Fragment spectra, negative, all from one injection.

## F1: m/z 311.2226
99.081:3[C6H11O-] 129.092:9[C7H13O2-] 169.123:4[C10H17O2-] 171.102:8[C9H15O3-] 181.123:8[C11H17O2-] 197.118:15[C11H17O3-] 199.134:8[C11H19O3-] 211.134:27[C12H19O3-] 293.212:23[C18H29O3- (loss of H2O)] 311.223:100[C18H31O4- precursor]
Annotation?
The ion is C18H31O4-. (p = 1.00). Collision energy 27.5.

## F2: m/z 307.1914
125.097:9[C8H13O-] 137.097:7[C9H13O-] 163.112:9[C11H15O-] 185.118:14[C10H17O3-] 191.144:14[C13H19O-] 207.103:8[C12H15O3-] 245.191:29[C17H25O- (loss of CH2O3)] 289.181:100[C18H25O3- (loss of H2O)] 290.184:8 307.191:45[C18H27O4- precursor]
Annotation?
The ion is C18H27O4-. (p = 1.00). Collision energy 27.5.

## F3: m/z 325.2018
59.014:35[C2H3O2-] 97.066:32[C6H9O-] 151.113:26[C10H15O-] 165.128:18[C11H17O-] 171.102:22[C9H15O3-] 181.123:30[C11H17O2-] 197.118:28[C11H17O3-] 209.118:90[C12H17O3-] 307.191:100[C18H27O4- (loss of H2O)] 325.202:19[C18H29O5- precursor]
What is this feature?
Ion C18H29O5-, likely [M-H]- of C18H30O5; structure open. (p = 0.94). Collision energy 27.5.

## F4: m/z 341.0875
59.014:18[C2H3O2-] 71.014:18[C3H3O2-] 75.009:33[C2H3O3-] 119.050:46[C8H7O-] 129.019:23[C5H5O4-] 135.045:59[C8H7O2-] 161.024:19[C9H5O3-] 163.040:72[C9H7O3-] 179.035:65[C9H7O4-] 195.051:100[C6H11O7-]
What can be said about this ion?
Formula C15H18O9 ([M-H]-), rings plus double bonds: 7. No structure assigned. Collision energy 27.5.

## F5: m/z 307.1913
125.097:13[C8H13O-] 137.097:13[C9H13O-] 163.113:15[C11H15O-] 185.119:24[C10H17O3-] 191.144:26[C13H19O-] 207.102:10 209.118:34[C12H17O3- (loss of C6H10O)] 245.191:49[C17H25O- (loss of CH2O3)] 289.181:100[C18H25O3- (loss of H2O)] 307.192:63[C18H27O4- precursor]
What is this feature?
The ion is C18H27O4-. (p = 1.00). Collision energy 27.5.

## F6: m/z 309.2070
113.097:3[C7H13O-] 165.128:3[C11H17O-] 181.123:5[C11H17O2-] 193.123:2[C12H17O2-] 211.133:5[C12H19O3- (loss of C6H10O)] 247.206:6 273.185:3 291.196:49[C18H27O3- (loss of H2O)] 292.200:5 309.207:100[C18H29O4- precursor]
Which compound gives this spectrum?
The ion is C18H29O4-. Class: Fatty Acyls. (p = 1.00). Collision energy 27.5.

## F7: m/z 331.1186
69.035:22[C4H5O-] 133.030:11[C8H5O2-] 134.037:8 135.045:100[C8H7O2-] 136.048:4 161.024:39[C9H5O3-] 179.035:81[C9H7O4-] 180.038:4 261.077:8[C14H13O5- (loss of C4H6O)] 331.118:35[C18H19O6- precursor]
Identity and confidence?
Ion C18H19O6-, likely [M-H]- of C18H20O6; structure open. Class: Cinnamic acids and derivatives. (p = 1.00). Collision energy 27.5.

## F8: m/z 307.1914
97.066:21[C6H9O-] 135.046:16[C8H7O2-] 151.113:22[C10H15O-] 165.128:25[C11H17O-] 179.035:15[C9H7O4-] 181.123:28[C11H17O2-] 209.118:51[C12H17O3- (loss of C6H10O)] 245.191:41 289.181:65[C18H25O3- (loss of H2O)] 307.191:100[C18H27O4- precursor]
Best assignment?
The ion is C18H27O4-. (p = 1.00). Collision energy 27.5.

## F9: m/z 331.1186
69.035:26[C4H5O-] 133.030:10[C8H5O2-] 134.038:8 135.045:100[C8H7O2-] 136.049:4 161.024:37[C9H5O3-] 179.035:85[C9H7O4-] 261.076:9[C14H13O5- (loss of C4H6O)] 331.118:39[C18H19O6- precursor]
Which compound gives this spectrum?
Ion C18H19O6-, likely [M-H]- of C18H20O6; structure open. Class: Cinnamic acids and derivatives. (p = 1.00). Collision energy 27.5.

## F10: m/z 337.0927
85.029:8 93.035:6[C6H5O-] 191.056:100[C7H11O6-] 192.059:5
Annotation?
Formula C16H18O8, ion [M-H]-. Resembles 1,3,4-trihydroxy-5-[(E)-3-(4-hydroxyphenyl)prop-2-enoyl]oxycyclohexane-1-carboxylic acid (O=C(C=Cc1ccc(O)cc1)OC1CC(O)(C(=O)O)CC(O)C1O) but not peak for peak; possibly an isomer. Compound class: Organic oxygen compounds > Organooxygen compounds. Collision energy 27.5.

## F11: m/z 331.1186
69.035:19[C4H5O-] 133.029:15[C8H5O2-] 134.038:7 135.045:100[C8H7O2-] 136.048:4 161.024:41[C9H5O3-] 179.035:74[C9H7O4-] 331.118:56[C18H19O6- precursor]
Identity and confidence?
Ion C18H19O6-, likely [M-H]- of C18H20O6; structure open. Class: Cinnamic acids and derivatives. (p = 1.00). Collision energy 27.5.

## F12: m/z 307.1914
97.066:11[C6H9O-] 151.113:15[C10H15O-] 155.108:11[C9H15O2-] 165.128:15[C11H17O-] 181.123:19[C11H17O2-] 209.118:36[C12H17O3- (loss of C6H10O)] 245.191:32[C17H25O- (loss of CH2O3)] 263.202:11[C17H27O2- (loss of CO2)] 289.181:48[C18H25O3- (loss of H2O)] 307.191:100[C18H27O4- precursor]
What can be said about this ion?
The ion is C18H27O4-. (p = 1.00). Collision energy 27.5.

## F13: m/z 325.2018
83.050:7[C5H7O-] 115.076:9[C6H11O2-] 155.107:6[C9H15O2-] 163.112:6[C11H15O-] 178.100:7 209.118:100[C12H17O3-] 210.122:6 307.191:90[C18H27O4- (loss of H2O)] 308.195:10 325.202:8[C18H29O5- precursor]
Annotation?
Ion C18H29O5-, likely [M-H]- of C18H30O5; structure open. Class: Fatty Acyls. (p = 0.93). Collision energy 27.5.

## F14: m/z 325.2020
127.076:18[C7H11O2-] 153.092:16[C9H13O2-] 171.103:15[C9H15O3-] 185.118:20[C10H17O3-] 197.118:19[C11H17O3-] 209.118:83[C12H17O3-] 289.181:11[C18H25O3- (loss of 2 H2O)] 307.191:100[C18H27O4- (loss of H2O)] 308.194:12 325.202:39[C18H29O5- precursor]
Identity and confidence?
Ion C18H29O5-, likely [M-H]- of C18H30O5; structure open. (p = 0.99). Collision energy 27.5.

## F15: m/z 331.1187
69.035:21[C4H5O-] 71.014:7[C3H3O2-] 101.024:5[C4H5O3-] 133.029:13[C8H5O2-] 134.037:7 135.045:100[C8H7O2-] 161.024:36[C9H5O3-] 179.035:79[C9H7O4-] 261.077:5[C14H13O5- (loss of C4H6O)] 331.118:42[C18H19O6- precursor]
Identity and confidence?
Ion C18H19O6-, likely [M-H]- of C18H20O6; structure open. Class: Cinnamic acids and derivatives. (p = 1.00). Collision energy 27.5.

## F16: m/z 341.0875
71.014:11[C3H3O2-] 75.009:34[C2H3O3-] 85.029:12[C4H5O2-] 99.009:10[C4H3O3-] 119.050:58[C8H7O-] 129.019:25[C5H5O4-] 163.040:73[C9H7O3-] 177.040:13[C6H9O6-] 195.051:100[C6H11O7-] 341.088:11[C15H17O9- precursor]
What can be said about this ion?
Ion C15H17O9-, likely [M-H]- of C15H18O9; structure open. (p = 1.00). Collision energy 27.5.
Chance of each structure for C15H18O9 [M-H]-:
O=C(C=Cc1ccc(O)cc1)OC(C(=O)O)C(O)C(O)C(O)CO (in silico) 0.12
O=C(C=Cc1ccc(O)cc1)OCC(O)C(O)C(O)C(O)C(=O)O (in silico) 0.03
not listed 0.85

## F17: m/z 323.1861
83.050:8[C5H7O-] 107.050:12[C7H7O-] 125.097:10[C8H13O-] 153.092:16[C9H13O2-] 197.118:13[C11H17O3-] 207.102:8[C12H15O3-] 209.118:100[C12H17O3-] 287.166:9[C18H23O3- (loss of 2 H2O)] 305.176:82[C18H25O4- (loss of H2O)] 323.186:13[C18H27O5- precursor]
Best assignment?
Ion C18H27O5-, likely [M-H]- of C18H28O5; structure open. (p = 0.99). Collision energy 27.5.
Chance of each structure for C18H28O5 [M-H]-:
CCC=CCC1(O)C(=O)C=CC1(O)CCCCCCCC(=O)O (in silico) 0.13
not listed 0.87

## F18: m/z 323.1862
59.014:39[C2H3O2-] 71.050:25[C4H7O-] 135.082:23[C9H11O-] 185.119:28[C10H17O3-] 209.118:23[C12H17O3-] 237.149:54[C14H21O3- (loss of C4H6O2)] 287.166:38[C18H23O3- (loss of 2 H2O)] 305.175:100[C18H25O4- (loss of H2O)] 305.212:47 323.185:35[C18H27O5- precursor]
What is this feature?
The ion is C18H27O5-. (p = 1.00). Collision energy 27.5.

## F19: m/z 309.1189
59.014:45[C2H3O2-] 71.014:23[C3H3O2-] 85.029:6[C4H5O2-] 89.024:22[C3H5O3-] 101.024:17[C4H5O3-] 113.025:8[C5H5O3-] 119.035:8[C4H7O4-] 129.056:16[C6H9O3-] 147.067:8[C6H11O4-] 309.119:100[C12H21O9- precursor]
What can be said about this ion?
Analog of Trehalose (OCC1OC(OC2OC(CO)C(O)C(O)C2O)C(O)C(O)C1O); mass difference -31.9898, -O2. That gives C12H22O9 ([M-H]-). Suggests two oxygens fewer. The link is tentative. Collision energy 27.5.

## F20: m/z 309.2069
163.113:4[C11H15O-] 165.128:8[C11H17O-] 181.123:4[C11H17O2-] 247.206:7[C17H27O- (loss of CH2O3)] 291.197:100[C18H27O3- (loss of H2O)] 292.200:9 309.207:73[C18H29O4- precursor]
Which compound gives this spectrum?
The ion is C18H29O4-. (p = 1.00). Collision energy 27.5.

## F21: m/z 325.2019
59.014:8[C2H3O2-] 83.050:8[C5H7O-] 115.077:7[C6H11O2-] 155.108:9[C9H15O2-] 163.113:7[C11H15O-] 178.100:6 209.118:95[C12H17O3-] 307.191:100[C18H27O4- (loss of H2O)] 308.196:10 325.200:9[C18H29O5- precursor]
Identity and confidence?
Ion C18H29O5-, likely [M-H]- of C18H30O5; structure open. Class: Fatty Acyls. (p = 0.94). Collision energy 27.5.

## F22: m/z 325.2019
97.030:66[C5H5O2-] 97.066:57[C6H9O-] 123.045:75[C7H7O2-] 125.097:96[C8H13O-] 163.113:51[C11H15O-] 167.108:52[C10H15O2-] 199.134:39[C11H19O3-] 207.102:49 209.118:100[C12H17O3-] 325.202:55[C18H29O5- precursor]
Annotation?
Ion C18H29O5-, likely [M-H]- of C18H30O5; structure open. (p = 0.94). Collision energy 27.5.

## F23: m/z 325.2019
71.014:7[C3H3O2-] 127.077:21[C7H11O2-] 171.102:8[C9H15O3-] 185.118:22[C10H17O3-] 197.118:26[C11H17O3-] 209.118:74[C12H17O3-] 289.180:10[C18H25O3- (loss of 2 H2O)] 307.191:100[C18H27O4- (loss of H2O)] 308.195:9 325.202:47[C18H29O5- precursor]
What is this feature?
Ion C18H29O5-, likely [M-H]- of C18H30O5; structure open. (p = 0.99). Collision energy 27.5.

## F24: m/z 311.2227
113.097:1[C7H13O-] 115.077:2[C6H11O2-] 128.084:1 167.144:4[C11H19O-] 183.139:3[C11H19O2-] 195.139:12[C12H19O2-] 211.134:1[C12H19O3-] 213.150:2[C12H21O3- (loss of C6H10O)] 293.212:8[C18H29O3- (loss of H2O)] 311.222:100[C18H31O4- precursor]
What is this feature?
The ion is C18H31O4-. Class: Fatty Acyls. (p = 1.00). Collision energy 27.5.

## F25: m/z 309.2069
111.082:40[C7H11O-] 169.123:7[C10H17O2-] 197.118:100[C11H17O3-] 198.121:6 211.134:11[C12H19O3- (loss of C6H10O)] 227.128:4[C12H19O4- (loss of C6H10)] 263.201:5[C17H27O2- (loss of CH2O2)] 291.197:21[C18H27O3- (loss of H2O)] 309.207:40[C18H29O4- precursor]
What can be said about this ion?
The ion is C18H29O4-. (p = 1.00). Collision energy 27.5.

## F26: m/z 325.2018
115.076:18[C6H11O2-] 151.113:29[C10H15O-] 153.128:27[C10H17O-] 197.118:42[C11H17O3-] 199.134:32[C11H19O3-] 215.129:25[C11H19O4-] 227.129:93[C12H19O4- (loss of C6H10O)] 229.144:100[C12H21O4- (loss of C6H8O)] 307.192:20[C18H27O4- (loss of H2O)] 325.202:28[C18H29O5- precursor]
Best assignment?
Ion C18H29O5-, likely [M-H]- of C18H30O5; structure open. Class: Fatty Acyls. (p = 0.99). Collision energy 27.5.

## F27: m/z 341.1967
59.014:22[C2H3O2-] 95.050:29[C6H7O-] 113.097:19[C7H13O-] 127.076:36[C7H11O2-] 169.087:28[C9H13O3-] 171.103:100[C9H15O3-] 185.118:32[C10H17O3-] 213.113:31[C11H17O4-] 225.113:20[C12H17O4-] 227.129:18[C12H19O4-]
Which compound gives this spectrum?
The ion is C18H29O6-. (p = 1.00). Collision energy 27.5.

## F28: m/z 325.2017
122.038:5 167.144:5[C11H19O-] 209.119:6[C12H17O3-] 249.186:34[C16H25O2- (loss of C2H4O3)] 275.165:25[C17H23O3- (loss of CH6O2)] 281.212:6[C17H29O3- (loss of CO2)] 293.176:100[C17H25O4- (loss of CH4O)] 294.179:9 307.191:10[C18H27O4- (loss of H2O)] 325.202:68[C18H29O5- precursor]
What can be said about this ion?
Ion C18H29O5-, likely [M-H]- of C18H30O5; structure open. (p = 0.98). Collision energy 27.5.
Chance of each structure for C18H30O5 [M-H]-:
11-(2-methoxy-3,4-dimethyl-5-oxofuran-2-yl)undecanoic acid, COC1(CCCCCCCCCCC(=O)O)OC(=O)C(C)=C1C 0.19
COC(=O)CCCCCCCCCCC1(O)OC(=O)C(C)=C1C 0.05
CCC=C(C)C=CCCCC1(OC)CC(C)C(CC(=O)O)OO1 0.03
not listed 0.73

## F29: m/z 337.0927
87.009:4 93.035:17[C6H5O- (*c1ccc(O)cc1)] 119.050:7 163.040:7[C9H7O3- coumarate] 173.045:10[C7H9O5- (*C1CC(O)(C(=O)O)CC(O)C1O)] 191.056:100[C7H11O6- quinate]
Annotation?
Putatively 1,3,4-trihydroxy-5-[(E)-3-(4-hydroxyphenyl)prop-2-enoyl]oxycyclohexane-1-carboxylic acid (C16H18O8, [M-H]-): O=C(C=Cc1ccc(O)cc1)OC1CC(O)(C(=O)O)CC(O)C1O. Class: Organooxygen compounds. Collision energy 27.5.

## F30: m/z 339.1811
73.029:100[C3H5O2-] 125.097:5[C8H13O-] 187.098:5[C9H15O4-] 221.155:65[C14H21O2-] 222.158:6
Which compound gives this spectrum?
Ion C18H27O6-, likely [M-H]- of C18H28O6; structure open. (p = 0.94). Collision energy 27.5.

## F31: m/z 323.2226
59.014:6[C2H3O2-] 181.123:7[C11H17O2-] 197.118:50[C11H17O3-] 209.119:7[C12H17O3-] 213.149:10[C12H21O3-] 273.186:12[C18H25O2- (loss of CH6O2)] 291.196:42[C18H27O3- (loss of CH4O)] 305.212:8[C19H29O3- (loss of H2O)] 308.199:6[C18H28O4-•] 323.222:100[C19H31O4- precursor]
Annotation?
Ion C19H31O4-, likely [M-H]- of C19H32O4; structure open. (p = 0.98). Collision energy 27.5.

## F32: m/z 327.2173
165.128:28[C11H17O-] 171.103:9[C9H15O3-] 183.139:100[C11H19O2-] 184.142:5 227.129:75[C12H19O4-] 228.132:4 265.217:75[C17H29O2- (loss of CH2O3)] 266.220:5 283.228:32[C17H31O3- (loss of CO2)] 327.218:32[C18H31O5- precursor]
What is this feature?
Ion C18H31O5-, likely [M-H]- of C18H32O5; structure open. Class: Fatty Acyls. (p = 0.97). Collision energy 27.5.

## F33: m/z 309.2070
111.081:3[C7H11O-] 153.129:5[C10H17O-] 181.124:4[C11H17O2-] 197.118:5[C11H17O3-] 207.139:3[C13H19O2-] 247.207:5[C17H27O- (loss of CH2O3)] 273.186:3[C18H25O2- (loss of 2 H2O)] 291.196:43[C18H27O3- (loss of H2O)] 292.200:5 309.207:100[C18H29O4- precursor]
What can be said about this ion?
The ion is C18H29O4-. Class: Fatty Acyls. (p = 1.00). Collision energy 27.5.

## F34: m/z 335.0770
93.035:11[C6H5O-] 111.045:4[C6H7O2-] 133.030:8[C8H5O2-] 134.037:6 135.045:100[C8H7O2-] 136.048:4 137.024:6[C7H5O3-] 161.024:23[C9H5O3-] 179.035:83[C9H7O4-] 335.077:24[C16H15O8- precursor]
Which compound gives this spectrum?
Ion C16H15O8-, likely [M-H]- of C16H16O8; structure open. Class: Cinnamic acids and derivatives. (p = 1.00). Collision energy 27.5.
Chance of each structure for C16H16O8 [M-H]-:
Dattelic acid, O=C(C=Cc1ccc(O)c(O)c1)OC1CC(C(=O)O)=CC(O)C1O 0.30
O=C(C=Cc1ccc(O)c(O)c1)OC12CC(O)C(O)C(C1)OC2=O 0.10
3-Caffeoylquinic acid lactone, O=C(C=Cc1ccc(O)c(O)c1)OC1CC2(O)CC(OC2=O)C1O 0.05
4-o-caffeoylshikimic acid, O=C(C=Cc1ccc(O)c(O)c1)OC1C(O)C=C(C(=O)O)CC1O 0.05
O=C(C=Cc1ccc(O)c(O)c1)OC1CC2(O)CC(O)C1OC2=O 0.04
not listed 0.46

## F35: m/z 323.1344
59.014:100[C2H3O2-] 71.014:8[C3H3O2-] 89.024:5[C3H5O3-] 101.024:5[C4H5O3-] 161.045:5[C6H9O5-]
Identity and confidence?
The ion is C13H23O9-. (p = 1.00). Collision energy 27.5.

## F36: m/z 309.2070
59.014:7[C2H3O2-] 71.050:10[C4H7O-] 97.066:8[C6H9O-] 99.009:45[C4H3O3-] 171.103:7[C9H15O3-] 209.155:23[C13H21O2-] 211.135:8[C12H19O3- (loss of C6H10O)] 265.181:6[C16H25O3- (loss of C2H4O)] 291.196:46[C18H27O3- (loss of H2O)] 309.206:100[C18H29O4- precursor]
Best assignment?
The ion is C18H29O4-. (p = 0.99). Collision energy 27.5.

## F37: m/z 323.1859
107.050:14[C7H7O-] 125.097:10[C8H13O-] 153.092:17[C9H13O2-] 197.118:15[C11H17O3-] 207.102:10[C12H15O3-] 209.118:100[C12H17O3-] 287.165:9[C18H23O3- (loss of 2 H2O)] 291.196:10 305.176:80[C18H25O4- (loss of H2O)] 323.185:15[C18H27O5- precursor]
Identity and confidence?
Ion C18H27O5-, likely [M-H]- of C18H28O5; structure open. (p = 0.99). Collision energy 27.5.
Chance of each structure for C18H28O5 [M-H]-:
CCC=CCC1(O)C(=O)C=CC1(O)CCCCCCCC(=O)O (in silico) 0.13
not listed 0.87

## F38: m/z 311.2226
99.082:6[C6H11O-] 113.097:5[C7H13O-] 129.092:15[C7H13O2-] 181.124:10[C11H17O2-] 197.118:15[C11H17O3-] 199.134:7[C11H19O3-] 211.134:33[C12H19O3-] 213.150:13[C12H21O3- (loss of C6H10O)] 293.212:27[C18H29O3- (loss of H2O)] 311.223:100[C18H31O4- precursor]
Annotation?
The ion is C18H31O4-. (p = 1.00). Collision energy 27.5.

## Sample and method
Study organism: Nyssa sinensis
MS platform: Q Exactive
Project: Reference metabolome of Nyssa sinensis, several tissues, redundant spectra removed
